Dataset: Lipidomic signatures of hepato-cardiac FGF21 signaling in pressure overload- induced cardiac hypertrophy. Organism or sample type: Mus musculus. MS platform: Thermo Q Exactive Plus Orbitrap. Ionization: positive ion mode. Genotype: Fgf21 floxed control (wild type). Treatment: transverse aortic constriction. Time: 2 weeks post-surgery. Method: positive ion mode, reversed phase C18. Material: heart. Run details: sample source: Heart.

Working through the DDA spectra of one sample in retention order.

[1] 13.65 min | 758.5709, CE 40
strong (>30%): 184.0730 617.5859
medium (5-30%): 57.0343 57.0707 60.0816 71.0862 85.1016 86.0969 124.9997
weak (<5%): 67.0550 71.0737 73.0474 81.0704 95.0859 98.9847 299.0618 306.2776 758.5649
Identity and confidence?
[M+H]+ of PC 34:2, C42H80NO8P.
Annotated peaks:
  758.5649 C42H81NO8P+ (precursor)
  617.5859 C41H77O3+
  124.9997 C2H6O4P+
  98.9847 H4O4P+
  86.0969 C5H12N+
  85.1016 C6H13+
  81.0704 C6H9+
  71.0862 C5H11+
  60.0816 C3H10N+
  57.0707 C4H9+
  57.0343 C3H5O+

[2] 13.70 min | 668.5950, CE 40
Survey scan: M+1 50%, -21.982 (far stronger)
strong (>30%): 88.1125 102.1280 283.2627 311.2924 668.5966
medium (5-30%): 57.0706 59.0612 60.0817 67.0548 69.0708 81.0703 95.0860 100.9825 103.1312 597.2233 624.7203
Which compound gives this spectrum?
[M+Na]+ of Cer 42:3;O2, C42H79NO3. This ion alone may not settle the call.
Annotated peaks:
  668.5966 C42H79NNaO3+ (precursor)
  283.2627 C18H35O2+
  102.1280 C6H16N+
  95.0860 C7H11+
  88.1125 C5H14N+
  81.0703 C6H9+
  69.0708 C5H9+
  67.0548 C5H7+
  60.0817 C3H10N+
  57.0706 C4H9+

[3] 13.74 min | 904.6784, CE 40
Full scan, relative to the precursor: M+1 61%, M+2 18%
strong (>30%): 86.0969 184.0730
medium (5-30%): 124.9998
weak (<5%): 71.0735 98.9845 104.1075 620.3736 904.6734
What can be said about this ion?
Composition C53H95NO8P+; not identified further. Likely class: Glycerophospholipids.
Annotated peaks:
  904.6734 C53H95NO8P+ (precursor)
  620.3736 C34H55NO7P+
  124.9998 C2H6O4P+
  98.9845 H4O4P+
  86.0969 C5H12N+

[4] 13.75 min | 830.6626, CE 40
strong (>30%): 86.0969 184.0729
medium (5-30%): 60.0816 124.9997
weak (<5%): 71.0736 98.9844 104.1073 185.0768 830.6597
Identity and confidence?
Composition C47H93NO8P+; not identified further. Likely class: Glycerophospholipids.
Annotated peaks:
  830.6597 C47H93NO8P+ (precursor)
  124.9997 C2H6O4P+
  86.0969 C5H12N+
  60.0816 C3H10N+

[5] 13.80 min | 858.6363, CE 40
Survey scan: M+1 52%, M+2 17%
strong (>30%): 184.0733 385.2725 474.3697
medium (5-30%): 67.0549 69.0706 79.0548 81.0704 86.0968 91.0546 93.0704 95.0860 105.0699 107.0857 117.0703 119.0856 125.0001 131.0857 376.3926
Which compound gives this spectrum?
Composition C51H89NO7P+; not identified further. Likely class: Glycerophospholipids.
Annotated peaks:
  474.3697 C26H53NO4P+
  385.2725 C18H42O6P+
  376.3926 C26H50N+
  131.0857 C10H11+
  125.0001 C2H6O4P+
  119.0856 C9H11+
  117.0703 C9H9+
  107.0857 C8H11+
  105.0699 C8H9+
  95.0860 C7H11+
  93.0704 C7H9+
  91.0546 C7H7+
  86.0968 C5H12N+
  81.0704 C6H9+
  79.0548 C6H7+
  69.0706 C5H9+
  67.0549 C5H7+

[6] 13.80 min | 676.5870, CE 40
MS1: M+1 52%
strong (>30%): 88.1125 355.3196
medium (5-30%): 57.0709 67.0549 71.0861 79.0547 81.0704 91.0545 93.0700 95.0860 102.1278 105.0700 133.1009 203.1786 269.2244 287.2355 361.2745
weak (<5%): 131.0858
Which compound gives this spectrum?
Composition C42H78NO5+; not identified further. Likely class: Glycerolipids.
Annotated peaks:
  361.2745 C23H37O3+
  355.3196 C22H43O3+
  133.1009 C10H13+
  131.0858 C10H11+
  105.0700 C8H9+
  95.0860 C7H11+
  93.0700 C7H9+
  91.0545 C7H7+
  81.0704 C6H9+
  79.0547 C6H7+
  71.0861 C5H11+
  67.0549 C5H7+
  57.0709 C4H9+

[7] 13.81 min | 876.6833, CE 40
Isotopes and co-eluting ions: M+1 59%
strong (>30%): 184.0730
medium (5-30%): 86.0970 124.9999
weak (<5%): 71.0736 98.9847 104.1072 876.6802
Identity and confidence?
ether phosphatidylcholine; PC O-44:6; C52H94NO7P; [M+H]+. Sum composition; the individual chains are not resolved.
Annotated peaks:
  876.6802 C52H95NO7P+ (precursor)
  124.9999 C2H6O4P+
  86.0970 C5H12N+

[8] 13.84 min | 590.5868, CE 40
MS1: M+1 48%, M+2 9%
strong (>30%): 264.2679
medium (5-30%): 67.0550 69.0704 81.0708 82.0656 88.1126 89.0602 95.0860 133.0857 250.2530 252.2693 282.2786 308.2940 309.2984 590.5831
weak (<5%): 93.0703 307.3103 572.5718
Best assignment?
Composition C39H76NO2+; not identified further. Likely class: Sphingolipids.
Annotated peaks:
  590.5831 C39H76NO2+ (precursor)
  308.2940 C20H38NO+
  282.2786 C18H36NO+
  264.2679 C18H34N+
  252.2693 C17H34N+
  250.2530 C17H32N+
  95.0860 C7H11+
  93.0703 C7H9+
  88.1126 C5H14N+
  82.0656 C5H8N+
  81.0708 C6H9+
  69.0704 C5H9+
  67.0550 C5H7+

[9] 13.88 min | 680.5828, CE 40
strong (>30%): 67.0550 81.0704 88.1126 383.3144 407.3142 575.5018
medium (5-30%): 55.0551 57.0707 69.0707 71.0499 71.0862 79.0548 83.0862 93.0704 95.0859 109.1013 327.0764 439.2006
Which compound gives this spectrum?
Composition C41H78NO6+; not identified further. Likely class: Glycerolipids.
Annotated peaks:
  575.5018 C37H67O4+
  383.3144 C23H43O4+
  109.1013 C8H13+
  95.0859 C7H11+
  93.0704 C7H9+
  83.0862 C6H11+
  81.0704 C6H9+
  79.0548 C6H7+
  71.0862 C5H11+
  71.0499 C4H7O+
  69.0707 C5H9+
  67.0550 C5H7+
  57.0707 C4H9+
  55.0551 C4H7+

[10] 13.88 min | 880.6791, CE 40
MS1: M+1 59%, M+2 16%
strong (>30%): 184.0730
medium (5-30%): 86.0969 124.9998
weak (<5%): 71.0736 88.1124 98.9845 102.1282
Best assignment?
Composition C51H95NO8P+; not identified further. Likely class: Glycerophospholipids.
Annotated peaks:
  124.9998 C2H6O4P+
  86.0969 C5H12N+

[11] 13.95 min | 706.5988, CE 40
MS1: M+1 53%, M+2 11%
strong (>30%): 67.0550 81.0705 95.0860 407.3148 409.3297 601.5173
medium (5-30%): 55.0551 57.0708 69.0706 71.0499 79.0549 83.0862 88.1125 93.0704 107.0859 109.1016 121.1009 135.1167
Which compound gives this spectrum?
Ion C43H80NO6+, likely [M+NH4]+ of C43H76O6; structure open. Likely class: Glycerolipids.
Annotated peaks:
  601.5173 C39H69O4+
  407.3148 C25H43O4+
  135.1167 C10H15+
  121.1009 C9H13+
  109.1016 C8H13+
  107.0859 C8H11+
  95.0860 C7H11+
  93.0704 C7H9+
  83.0862 C6H11+
  81.0705 C6H9+
  79.0549 C6H7+
  71.0499 C4H7O+
  69.0706 C5H9+
  67.0550 C5H7+
  57.0708 C4H9+
  55.0551 C4H7+

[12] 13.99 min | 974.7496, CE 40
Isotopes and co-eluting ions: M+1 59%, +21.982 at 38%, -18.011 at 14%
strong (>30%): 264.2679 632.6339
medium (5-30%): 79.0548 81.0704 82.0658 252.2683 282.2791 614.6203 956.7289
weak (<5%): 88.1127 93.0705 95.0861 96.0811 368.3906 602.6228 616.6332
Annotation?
Level 3: C54H103NO13 | [M+H]+ | Hex2Cer 18:1;O2/24:0 or isomer. Compound class: dihexosylceramide.
Annotated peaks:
  632.6339 C42H82NO2+
  602.6228 C41H80NO+
  282.2791 C18H36NO+
  264.2679 C18H34N+
  252.2683 C17H34N+

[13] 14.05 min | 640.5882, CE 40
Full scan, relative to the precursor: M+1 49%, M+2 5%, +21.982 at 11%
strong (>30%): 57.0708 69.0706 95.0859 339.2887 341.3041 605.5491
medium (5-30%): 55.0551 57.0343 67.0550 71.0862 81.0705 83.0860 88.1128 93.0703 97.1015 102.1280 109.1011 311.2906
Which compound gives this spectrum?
Composition C39H78NO5+; not identified further. Likely class: Glycerolipids.
Annotated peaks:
  605.5491 C39H73O4+ (H2O + NH3 lost)
  341.3041 C21H41O3+
  339.2887 C21H39O3+
  109.1011 C8H13+
  97.1015 C7H13+
  95.0859 C7H11+
  93.0703 C7H9+
  83.0860 C6H11+
  81.0705 C6H9+
  71.0862 C5H11+
  69.0706 C5H9+
  67.0550 C5H7+
  57.0708 C4H9+
  57.0343 C3H5O+
  55.0551 C4H7+

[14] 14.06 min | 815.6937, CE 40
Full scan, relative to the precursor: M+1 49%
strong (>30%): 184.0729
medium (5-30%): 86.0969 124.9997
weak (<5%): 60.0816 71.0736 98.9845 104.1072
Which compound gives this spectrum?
[M+H]+ of SM 42:1;O2, C47H95N2O6P.
Annotated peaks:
  124.9997 C2H6O4P+
  86.0969 C5H12N+
  60.0816 C3H10N+

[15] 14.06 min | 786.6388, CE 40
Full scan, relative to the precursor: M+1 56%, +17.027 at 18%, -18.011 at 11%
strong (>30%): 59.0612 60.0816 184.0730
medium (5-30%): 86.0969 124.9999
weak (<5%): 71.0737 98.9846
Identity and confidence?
Formula only (level 4): ion C45H89NO7P+; adduct uncertain.
Annotated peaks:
  124.9999 C2H6O4P+
  86.0969 C5H12N+
  60.0816 C3H10N+

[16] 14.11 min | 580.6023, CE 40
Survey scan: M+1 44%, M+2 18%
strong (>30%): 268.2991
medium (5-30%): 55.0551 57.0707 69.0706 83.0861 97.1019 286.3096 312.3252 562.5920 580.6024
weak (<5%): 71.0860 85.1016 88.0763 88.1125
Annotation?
Ion C38H78NO2+, likely [M+H]+ of C38H77NO2; structure open.
Annotated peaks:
  580.6024 C38H78NO2+ (precursor)
  562.5920 C38H76NO+ (H2O lost)
  312.3252 C20H42NO+
  286.3096 C18H40NO+
  268.2991 C18H38N+
  97.1019 C7H13+
  83.0861 C6H11+
  69.0706 C5H9+
  57.0707 C4H9+
  55.0551 C4H7+
Candidates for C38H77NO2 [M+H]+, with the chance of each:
  N-[(2S,3R)-3-hydroxyoctadecan-2-yl]icosanamide, CCCCCCCCCCCCCCCCCCCC(=O)NC(C)C(O)CCCCCCCCCCCCCCC (0.28)
  N-(1-hydroxyoctadecan-2-yl)icosanamide, CCCCCCCCCCCCCCCCCCCC(=O)NC(CO)CCCCCCCCCCCCCCCC (0.07)
  not listed (0.65)

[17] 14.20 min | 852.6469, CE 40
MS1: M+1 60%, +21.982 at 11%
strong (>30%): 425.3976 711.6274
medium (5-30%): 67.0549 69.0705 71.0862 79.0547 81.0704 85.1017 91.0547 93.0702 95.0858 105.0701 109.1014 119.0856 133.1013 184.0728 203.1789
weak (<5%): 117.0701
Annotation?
Composition C49H91NO8P+; not identified further. Likely class: Glycerophospholipids.
Annotated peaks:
  711.6274 C47H83O4+
  425.3976 C27H53O3+
  203.1789 C15H23+
  133.1013 C10H13+
  119.0856 C9H11+
  117.0701 C9H9+
  109.1014 C8H13+
  105.0701 C8H9+
  95.0858 C7H11+
  93.0702 C7H9+
  91.0547 C7H7+
  85.1017 C6H13+
  81.0704 C6H9+
  79.0547 C6H7+
  71.0862 C5H11+
  69.0705 C5H9+
  67.0549 C5H7+

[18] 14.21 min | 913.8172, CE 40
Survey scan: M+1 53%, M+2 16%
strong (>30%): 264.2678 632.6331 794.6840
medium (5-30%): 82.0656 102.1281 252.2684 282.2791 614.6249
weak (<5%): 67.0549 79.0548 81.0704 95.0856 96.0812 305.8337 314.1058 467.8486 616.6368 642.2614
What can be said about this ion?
[M+NH4]+ of HexCer 48:1;O2, C54H105NO8.
Annotated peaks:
  632.6331 C42H82NO2+
  282.2791 C18H36NO+
  264.2678 C18H34N+
  252.2684 C17H34N+
  102.1281 C6H16N+
  82.0656 C5H8N+

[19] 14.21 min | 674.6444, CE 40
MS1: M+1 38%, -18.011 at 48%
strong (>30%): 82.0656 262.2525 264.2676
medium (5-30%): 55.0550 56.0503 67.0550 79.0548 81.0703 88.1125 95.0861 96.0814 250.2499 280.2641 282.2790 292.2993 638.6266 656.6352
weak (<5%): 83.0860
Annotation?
ceramide; Cer 44:3;O2; C44H83NO3; [M+H]+.
Annotated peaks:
  656.6352 C44H82NO2+ (H2O lost)
  638.6266 C44H80NO+ (2 H2O lost)
  292.2993 C20H38N+
  282.2790 C18H36NO+
  280.2641 C18H34NO+
  262.2525 C18H32N+
  96.0814 C6H10N+
  95.0861 C7H11+
  88.1125 C5H14N+
  83.0860 C6H11+
  82.0656 C5H8N+
  81.0703 C6H9+
  79.0548 C6H7+
  67.0550 C5H7+
  56.0503 C3H6N+
  55.0550 C4H7+

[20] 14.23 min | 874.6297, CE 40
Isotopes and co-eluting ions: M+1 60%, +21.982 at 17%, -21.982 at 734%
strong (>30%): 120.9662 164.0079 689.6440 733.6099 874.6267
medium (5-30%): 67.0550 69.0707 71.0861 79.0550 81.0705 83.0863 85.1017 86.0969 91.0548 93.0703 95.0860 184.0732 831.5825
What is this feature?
Composition C49H90NNaO8P+; not identified further. Likely class: Glycerophospholipids. This ion alone may not settle the call.
Annotated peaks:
  874.6267 C49H90NNaO8P+ (precursor)
  831.5825 C46H83NNaO8P+•
  733.6099 C47H82NaO4+
  164.0079 C2H8NNaO4P+
  95.0860 C7H11+
  93.0703 C7H9+
  91.0548 C7H7+
  86.0969 C5H12N+
  85.1017 C6H13+
  83.0863 C6H11+
  81.0705 C6H9+
  79.0550 C6H7+
  71.0861 C5H11+
  69.0707 C5H9+
  67.0550 C5H7+

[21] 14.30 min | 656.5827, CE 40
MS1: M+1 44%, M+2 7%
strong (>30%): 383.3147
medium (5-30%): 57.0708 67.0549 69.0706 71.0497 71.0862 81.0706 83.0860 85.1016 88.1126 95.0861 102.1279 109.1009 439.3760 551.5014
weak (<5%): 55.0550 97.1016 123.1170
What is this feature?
Ion C39H78NO6+, likely [M+NH4]+ of C39H74O6; structure open. Likely class: Glycerolipids.
Annotated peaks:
  383.3147 C23H43O4+
  123.1170 C9H15+
  109.1009 C8H13+
  97.1016 C7H13+
  95.0861 C7H11+
  85.1016 C6H13+
  83.0860 C6H11+
  81.0706 C6H9+
  71.0862 C5H11+
  71.0497 C4H7O+
  69.0706 C5H9+
  67.0549 C5H7+
  57.0708 C4H9+

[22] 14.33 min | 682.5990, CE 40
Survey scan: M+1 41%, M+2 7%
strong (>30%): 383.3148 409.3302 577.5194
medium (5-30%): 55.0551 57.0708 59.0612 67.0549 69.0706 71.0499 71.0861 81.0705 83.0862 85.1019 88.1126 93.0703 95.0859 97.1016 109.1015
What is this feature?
Composition C41H80NO6+; not identified further. Likely class: Glycerolipids.
Annotated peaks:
  577.5194 C37H69O4+
  409.3302 C25H45O4+
  383.3148 C23H43O4+
  109.1015 C8H13+
  97.1016 C7H13+
  95.0859 C7H11+
  93.0703 C7H9+
  85.1019 C6H13+
  83.0862 C6H11+
  81.0705 C6H9+
  71.0861 C5H11+
  71.0499 C4H7O+
  69.0706 C5H9+
  67.0549 C5H7+
  57.0708 C4H9+
  55.0551 C4H7+

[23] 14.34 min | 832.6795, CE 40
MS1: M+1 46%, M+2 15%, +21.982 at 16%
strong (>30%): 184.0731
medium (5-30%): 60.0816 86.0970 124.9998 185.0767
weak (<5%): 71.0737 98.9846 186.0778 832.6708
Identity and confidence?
PC 39:0, C47H94NO8P, [M+H]+; phosphatidylcholine by its class-specific fragments. Sum composition; the individual chains are not resolved.
Annotated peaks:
  124.9998 C2H6O4P+
  86.0970 C5H12N+
  60.0816 C3H10N+

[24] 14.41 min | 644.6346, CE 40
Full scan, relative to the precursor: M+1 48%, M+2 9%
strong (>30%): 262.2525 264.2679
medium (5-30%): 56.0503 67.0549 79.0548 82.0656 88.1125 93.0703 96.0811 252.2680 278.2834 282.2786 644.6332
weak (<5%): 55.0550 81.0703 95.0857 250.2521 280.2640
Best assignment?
ceramide; Cer 43:2;O2; C43H83NO3; [M+H-H2O]+.
Annotated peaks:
  644.6332 C43H82NO2+ (precursor)
  282.2786 C18H36NO+
  278.2834 C19H36N+
  264.2679 C18H34N+
  262.2525 C18H32N+
  252.2680 C17H34N+
  96.0811 C6H10N+
  95.0857 C7H11+
  93.0703 C7H9+
  88.1125 C5H14N+
  82.0656 C5H8N+
  81.0703 C6H9+
  79.0548 C6H7+
  67.0549 C5H7+
  56.0503 C3H6N+

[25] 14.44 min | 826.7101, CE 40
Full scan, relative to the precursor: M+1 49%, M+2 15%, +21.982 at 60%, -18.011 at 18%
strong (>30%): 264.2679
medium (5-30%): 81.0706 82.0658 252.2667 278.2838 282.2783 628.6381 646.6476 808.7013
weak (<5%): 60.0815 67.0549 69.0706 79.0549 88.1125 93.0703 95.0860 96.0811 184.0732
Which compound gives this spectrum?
Level 3: HexCer 18:1;O2/25:0 | C49H95NO8 | [M+H]+.
Annotated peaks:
  808.7013 C49H94NO7+ (H2O lost)
  646.6476 C43H84NO2+
  628.6381 C43H82NO+
  282.2783 C18H36NO+
  278.2838 C19H36N+
  264.2679 C18H34N+
  96.0811 C6H10N+
  95.0860 C7H11+
  88.1125 C5H14N+
  82.0658 C5H8N+
  81.0706 C6H9+
  67.0549 C5H7+

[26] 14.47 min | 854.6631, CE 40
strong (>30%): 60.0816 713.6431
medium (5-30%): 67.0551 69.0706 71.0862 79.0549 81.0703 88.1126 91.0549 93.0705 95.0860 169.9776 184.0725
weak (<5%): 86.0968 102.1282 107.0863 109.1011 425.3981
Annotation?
Composition C49H93NO8P+; not identified further. Likely class: Glycerophospholipids.
Annotated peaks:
  713.6431 C47H85O4+
  425.3981 C27H53O3+
  107.0863 C8H11+
  102.1282 C6H16N+
  95.0860 C7H11+
  93.0705 C7H9+
  91.0549 C7H7+
  88.1126 C5H14N+
  86.0968 C5H12N+
  81.0703 C6H9+
  79.0549 C6H7+
  71.0862 C5H11+
  69.0706 C5H9+
  67.0551 C5H7+
  60.0816 C3H10N+

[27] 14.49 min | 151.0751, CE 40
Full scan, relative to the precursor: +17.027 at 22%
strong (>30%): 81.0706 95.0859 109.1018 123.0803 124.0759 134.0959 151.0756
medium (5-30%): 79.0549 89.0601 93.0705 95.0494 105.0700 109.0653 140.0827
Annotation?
Composition C9H11O2+; not identified further.
Annotated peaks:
  151.0756 C9H11O2+ (precursor)
  123.0803 C8H11O+ (CO lost)
  109.0653 C7H9O+ (C2H2O lost)
  105.0700 C8H9+ (CH2O2 lost)
  95.0859 C7H11+ (C2O2 lost)
  95.0494 C6H7O+ (C3H4O lost)
  93.0705 C7H9+ (C2H2O2 lost)
  81.0706 C6H9+ (C3H2O2 lost)
  79.0549 C6H7+ (C3H4O2 lost)
Candidates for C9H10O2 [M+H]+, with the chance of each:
  p-Coumaryl alcohol, OCC=Cc1ccc(O)cc1 (0.11)
  not listed (0.89)

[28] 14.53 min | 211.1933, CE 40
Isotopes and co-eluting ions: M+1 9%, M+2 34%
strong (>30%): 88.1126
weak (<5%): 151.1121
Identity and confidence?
Unknown.

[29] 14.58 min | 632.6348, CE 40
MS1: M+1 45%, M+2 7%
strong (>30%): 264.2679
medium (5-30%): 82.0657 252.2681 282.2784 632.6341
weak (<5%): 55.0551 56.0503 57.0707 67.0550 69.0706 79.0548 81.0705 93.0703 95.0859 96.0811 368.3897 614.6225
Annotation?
Composition C42H82NO2+; not identified further. Likely class: Sphingolipids.
Annotated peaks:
  632.6341 C42H82NO2+ (precursor)
  282.2784 C18H36NO+
  264.2679 C18H34N+
  252.2681 C17H34N+
  82.0657 C5H8N+
  79.0548 C6H7+
  56.0503 C3H6N+
